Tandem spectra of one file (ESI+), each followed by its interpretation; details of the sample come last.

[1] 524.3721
184.073 100 C5H15NO4P+
104.107 82 C5H14NO+
524.371 44 precursor
86.097 27 C5H12N+
125.000 13 C2H6O4P+
60.082 8 C3H10N+
506.361 6 C26H53NO6P+ (loss of H2O)
105.111 2
Which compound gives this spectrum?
Level 3: LPC 18:0 | C26H54NO7P | [M+H]+. Retention time: 5.1 min.

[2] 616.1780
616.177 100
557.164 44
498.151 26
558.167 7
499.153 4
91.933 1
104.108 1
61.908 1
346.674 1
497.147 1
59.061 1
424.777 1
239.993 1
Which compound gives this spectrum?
Unassigned. Retention time: 5.4 min.

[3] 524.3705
184.073 100 C5H15NO4P+
104.107 83 C5H14NO+
524.371 54 precursor
86.097 27 C5H12N+
125.000 12 C2H6O4P+
60.082 8 C3H10N+
506.361 8 C26H53NO6P+ (loss of H2O)
185.076 2
71.074 2
341.305 2
Annotation?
Fragments are those of a lysophosphatidylcholine. Mass fits LPC 18:0, C26H54NO7P, as [M+H]+. Retention time: 5.3 min.

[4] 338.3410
338.342 100 precursor
83.086 23 C6H11+
69.071 23 C5H9+
97.102 20 C7H13+
57.071 20 C4H9+
81.071 11 C6H9+
103.076 10
59.061 9
296.149 8
109.102 7 C8H13+
71.086 7 C5H11+
91.932 7
59.050 6 C3H7O+
123.117 5 C9H15+
55.965 5
Annotation?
Composition C22H44NO+; not identified further. (p = 0.96). Retention time: 5.2 min.

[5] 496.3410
184.073 100 C5H15NO4P+
104.107 78 C5H14NO+
496.339 46 precursor
86.097 29 C5H12N+
125.000 14 C2H6O4P+
59.061 9
71.086 9 C5H11+
60.082 8 C3H10N+
57.071 8 C4H9+
85.102 7 C6H13+
478.329 6 C24H49NO6P+ (loss of H2O)
147.065 4 C6H11O4+
185.077 4
101.060 4
129.055 3
111.045 2
89.060 2
313.273 2
105.111 2
Identity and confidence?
Level 3: LPC 16:0 | C24H50NO7P | [M+H]+. Retention time: 5.2 min.

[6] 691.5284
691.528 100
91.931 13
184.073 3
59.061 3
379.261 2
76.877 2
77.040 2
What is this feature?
No confident match or formula. Retention time: 5.2 min.

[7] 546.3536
104.107 100 C5H14NO+
546.353 71 precursor
487.280 54 C23H45NaO7P+ (loss of C3H9N)
86.097 19 C5H12N+
146.982 17 C2H5NaO4P+
341.305 9 C21H41O3+
488.283 6
379.216 5
91.931 4
71.086 3
57.071 3
85.102 2
71.074 2
What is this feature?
Composition C26H54NNaO7P+; not identified further. Class: Glycerophospholipids. (p = 1.00). Retention time: 5.2 min.

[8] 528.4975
71.086 100 C5H11+
57.071 72 C4H9+
85.102 49 C6H13+
129.055 37 C6H9O3+
111.044 36 C6H7O2+
147.065 31 C6H11O4+
101.060 30 C5H9O2+
311.258 29
511.472 23 C32H63O4+ (loss of NH3)
59.061 19
329.269 18 C19H37O4+ (loss of C13H29N)
91.931 15
184.073 5
113.133 5 C8H17+
55.055 4 C4H7+
104.108 4
99.117 4
80.949 3
133.102 3
83.050 3
86.097 3
247.815 3
73.029 3
88.113 3
151.187 3
312.260 2
Which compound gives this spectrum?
Likely formula C32H62O4 ([M+NH4]+, ion C32H66NO4+). Class: Fatty Acyls. (p = 0.99). Retention time: 5.3 min.
Candidates for C32H62O4 [M+NH4]+, with the chance of each: bis(11-methyldodecyl) hexanedioate, CC(C)CCCCCCCCCCOC(=O)CCCCC(=O)OCCCCCCCCCCC(C)C: 23% | ditridecyl hexanedioate, CCCCCCCCCCCCCOC(=O)CCCCC(=O)OCCCCCCCCCCCCC: 6% | bis(3-butylnonyl) hexanedioate, CCCCCCC(CCCC)CCOC(=O)CCCCC(=O)OCCC(CCCC)CCCCCC: 5% | other: 66%

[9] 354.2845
103.076 100 C5H11O2+
59.050 22 C3H7O+
87.045 10 C4H7O2+
175.133 7 C9H19O3+ (loss of C8H21NO3)
101.097 3
119.071 3
163.133 3
354.285 3 precursor
89.060 2
104.079 2
Annotation?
Likely formula C17H36O6 ([M+NH4]+, ion C17H40NO6+). (p = 0.95). Retention time: 5.2 min.
Candidates for C17H36O6 [M+NH4]+, with the chance of each: CCCCOCCOCCOCOCCOCCOCCCC: 42% | other: 58%

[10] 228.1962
95.086 100 C7H11+ (loss of C6H15NO2)
109.101 56 C8H13+ (loss of C5H13NO2)
83.086 49 C6H11+ (loss of C7H15NO2)
175.148 46 C13H19+ (loss of 2 H2O + NH3)
81.071 41 C6H9+ (loss of C7H17NO2)
184.100 35
186.058 29
67.055 27 C5H7+ (loss of C8H19NO2)
193.159 24 C13H21O+ (loss of H2O + NH3)
97.102 22 C7H13+ (loss of C6H13NO2)
69.071 20 C5H9+ (loss of C8H17NO2)
84.961 19
133.101 17 C10H13+ (loss of C3H13NO2)
106.066 15 C7H8N+ (loss of C6H18O2)
55.055 9 C4H7+ (loss of C9H19NO2)
119.086 8 C9H11+ (loss of C4H15NO2)
185.104 8
211.169 7 C13H23O2+ (loss of NH3)
111.081 7 C7H11O+ (loss of C6H15NO)
93.070 7 C7H9+ (loss of C6H17NO2)
210.185 6 C13H24NO+ (loss of H2O)
71.050 6 C4H7O+ (loss of C9H19NO)
91.933 6
151.149 6 C11H19+ (loss of C2H7NO2)
228.196 5 precursor
123.117 4 C9H15+ (loss of C4H11NO2)
137.096 4
150.001 4
Best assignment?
Composition C13H26NO2+; not identified further. (p = 1.00). Retention time: 5.4 min.

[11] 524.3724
184.074 100 C5H15NO4P+
104.108 85 C5H14NO+
524.371 64 precursor
86.097 27 C5H12N+
125.000 11 C2H6O4P+
60.082 8 C3H10N+
506.360 8 C26H53NO6P+ (loss of H2O)
185.077 3
105.111 2
341.305 2
Annotation?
Level 3: LPC 18:0 | C26H54NO7P | [M+H]+. Retention time: 5.4 min.

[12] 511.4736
71.086 100 C5H11+
57.071 84 C4H9+
85.102 70 C6H13+
147.065 48 C6H11O4+
101.060 47 C5H9O2+
111.044 38 C6H7O2+
129.055 37 C6H9O3+
311.258 26 C19H35O3+
59.061 16
83.050 11 C5H7O+
104.108 11
99.117 10 C7H15+
184.074 5
329.269 5 C19H37O4+ (loss of C13H26)
91.933 5
113.133 4 C8H17+
111.117 4
511.474 4 precursor
127.148 4
55.055 3
73.029 3
312.259 3
83.086 3
89.060 3
91.928 3
349.423 2
282.036 2
307.050 2
Annotation?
Composition C32H63O4+; not identified further. Class: Fatty Acyls. (p = 0.99). Retention time: 5.2 min.

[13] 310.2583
103.076 100 C5H11O2+
59.050 39 C3H7O+
131.107 15 C7H15O2+ (loss of C8H21NO3)
87.045 12 C4H7O2+
209.117 11
57.071 8 C4H9+
91.931 6
175.133 6
237.113 6
101.097 3
Identity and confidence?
Likely formula C15H32O5 ([M+NH4]+, ion C15H36NO5+). Class: Organooxygen compounds. (p = 0.97). Retention time: 5.3 min.
Candidates for C15H32O5 [M+NH4]+, with the chance of each: CCCCOCCOCCOCOCCOCCCC (in silico): 19% | other: 81%

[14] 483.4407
71.086 100 C5H11+
57.071 77 C4H9+
85.102 74 C6H13+
437.220 54
147.065 53 C6H11O4+
104.108 52
101.060 50 C5H9O2+
129.055 49 C6H9O3+
59.061 48
341.305 41 C21H41O3+ (loss of C9H18O)
111.044 36 C6H7O2+
342.310 32
91.929 29
297.242 21 C18H33O3+ (loss of C12H26O)
62.061 13
95.086 13 C7H11+
91.935 10
198.990 8
184.073 8
69.071 7 C5H9+
315.250 7
283.226 7 C17H31O3+
426.230 6
349.413 6
389.153 6
449.465 6
432.133 6
55.055 6 C4H7+
What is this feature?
Likely formula C30H58O4 ([M+H]+, ion C30H59O4+). Class: Fatty Acyls. (p = 0.91). Retention time: 5.3 min.
Candidates for C30H58O4 [M+H]+, with the chance of each: bis(10-methylundecyl) hexanedioate, CC(C)CCCCCCCCCOC(=O)CCCCC(=O)OCCCCCCCCCC(C)C: 9% | didodecyl hexanedioate, CCCCCCCCCCCCOC(=O)CCCCC(=O)OCCCCCCCCCCCC: 8% | bis(2-ethyldecyl) hexanedioate, CCCCCCCCC(CC)COC(=O)CCCCC(=O)OCC(CC)CCCCCCCC: 4% | bis(2-butyloctyl) hexanedioate, CCCCCCC(CCCC)COC(=O)CCCCC(=O)OCC(CCCC)CCCCCC: 3% | other: 76%

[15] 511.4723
71.086 100 C5H11+
57.071 73 C4H9+
85.102 61 C6H13+
129.055 34 C6H9O3+
101.060 33 C5H9O2+
147.065 30 C6H11O4+
111.044 27 C6H7O2+
311.258 20 C19H35O3+
59.061 11
99.117 7 C7H15+
91.929 6
113.133 4 C8H17+
184.074 4
83.050 4
104.108 4
73.029 4
55.055 3
89.060 3
69.071 3
88.113 3
58.074 2
459.386 2
329.270 2
86.105 2
111.117 2
296.254 2
127.148 2
Identity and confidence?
Composition C32H63O4+; not identified further. Class: Fatty Acyls. (p = 0.99). Retention time: 5.3 min.

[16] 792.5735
184.074 100 C5H15NO4P+
86.097 19 C5H12N+
125.000 10 C2H6O4P+
774.562 8 C42H81NO9P+ (loss of H2O)
756.554 5 C42H79NO8P+ (loss of 2 H2O)
60.082 4
185.077 3
91.931 3
792.563 2
775.567 2
104.107 2
Identity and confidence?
Lipid PC 34:1;O2 (C42H82NO10P, [M+H]+); chains and positions are not fixed. (p = 0.94). Retention time: 5.3 min.

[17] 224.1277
224.128 100 precursor
93.070 46 C7H9+ (loss of C5H9NO3)
165.055 45 C9H9O3+ (loss of C3H9N)
121.065 20 C8H9O+ (loss of C4H9NO2)
79.055 15 C6H7+ (loss of C6H11NO3)
58.066 11 C3H8N+ (loss of C9H10O3)
149.024 8
60.082 7 C3H10N+ (loss of C9H8O3)
91.055 6 C7H7+ (loss of C5H11NO3)
91.934 2
119.049 2
183.092 2
91.929 1
73.029 1
141.022 1
100.113 1
61.966 1
57.071 1
Annotation?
Composition C12H18NO3+; not identified further. (p = 1.00). Retention time: 5.3 min.
Candidates for C12H18NO3 [M]+, with the chance of each: tyrosine betaine, C[N+](C)(C)C(Cc1ccc(O)cc1)C(=O)O: 10% | C[N+](C)(C)CC(OC(=O)O)c1ccccc1 (in silico): 5% | other: 85%

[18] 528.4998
71.086 100 C5H11+
57.071 75 C4H9+
85.102 53 C6H13+
101.060 41 C5H9O2+
311.258 40
129.055 37 C6H9O3+
111.045 36 C6H7O2+
147.065 34 C6H11O4+
511.472 27 C32H63O4+ (loss of NH3)
329.268 14 C19H37O4+ (loss of C13H29N)
91.932 14
59.061 12
99.117 11 C7H15+
113.133 11 C8H17+
133.101 6 C10H13+
88.113 4
55.055 4
312.261 4
448.896 3
83.050 3
183.211 3
120.014 3
105.070 3
59.050 3
200.815 3
53.003 2
Which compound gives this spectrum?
Likely formula C32H62O4 ([M+NH4]+, ion C32H66NO4+). Class: Fatty Acyls. (p = 0.99). Retention time: 5.4 min.
Candidates for C32H62O4 [M+NH4]+, with the chance of each: bis(11-methyldodecyl) hexanedioate, CC(C)CCCCCCCCCCOC(=O)CCCCC(=O)OCCCCCCCCCCC(C)C: 23% | ditridecyl hexanedioate, CCCCCCCCCCCCCOC(=O)CCCCC(=O)OCCCCCCCCCCCCC: 6% | bis(3-butylnonyl) hexanedioate, CCCCCCC(CCCC)CCOC(=O)CCCCC(=O)OCCC(CCCC)CCCCCC: 5% | other: 66%

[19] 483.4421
71.086 100 C5H11+
57.071 92 C4H9+
85.102 90 C6H13+
129.055 68 C6H9O3+
111.044 53 C6H7O2+
147.065 51 C6H11O4+
101.060 45 C5H9O2+
59.061 29
91.929 29
297.242 26 C18H33O3+ (loss of C12H26O)
99.117 11 C7H15+
104.107 9
341.306 7 C21H41O3+ (loss of C9H18O)
83.050 7 C5H7O+
431.268 7
343.906 7
What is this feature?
Likely formula C30H58O4 ([M+H]+, ion C30H59O4+). Class: Fatty Acyls. (p = 0.98). Retention time: 5.4 min.
Candidates for C30H58O4 [M+H]+, with the chance of each: bis(10-methylundecyl) hexanedioate, CC(C)CCCCCCCCCOC(=O)CCCCC(=O)OCCCCCCCCCC(C)C: 24% | didodecyl hexanedioate, CCCCCCCCCCCCOC(=O)CCCCC(=O)OCCCCCCCCCCCC: 9% | bis(2-ethyldecyl) hexanedioate, CCCCCCCCC(CC)COC(=O)CCCCC(=O)OCC(CC)CCCCCCCC: 5% | bis(2-butyloctyl) hexanedioate, CCCCCCC(CCCC)COC(=O)CCCCC(=O)OCC(CCCC)CCCCCC: 4% | other: 58%

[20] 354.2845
103.076 100 C5H11O2+
59.050 20 C3H7O+
87.045 11 C4H7O2+
175.133 6 C9H19O3+ (loss of C8H21NO3)
119.071 3
101.097 3
163.133 3
89.060 3
354.286 2 precursor
Identity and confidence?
Likely formula C17H36O6 ([M+NH4]+, ion C17H40NO6+). Class: Organooxygen compounds. (p = 0.95). Retention time: 5.3 min.
Candidates for C17H36O6 [M+NH4]+, with the chance of each: CCCCOCCOCCOCOCCOCCOCCCC: 42% | other: 58%

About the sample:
Organism or sample type: Homo sapiens
Mass spectrometer: Q-Exactive
Preparation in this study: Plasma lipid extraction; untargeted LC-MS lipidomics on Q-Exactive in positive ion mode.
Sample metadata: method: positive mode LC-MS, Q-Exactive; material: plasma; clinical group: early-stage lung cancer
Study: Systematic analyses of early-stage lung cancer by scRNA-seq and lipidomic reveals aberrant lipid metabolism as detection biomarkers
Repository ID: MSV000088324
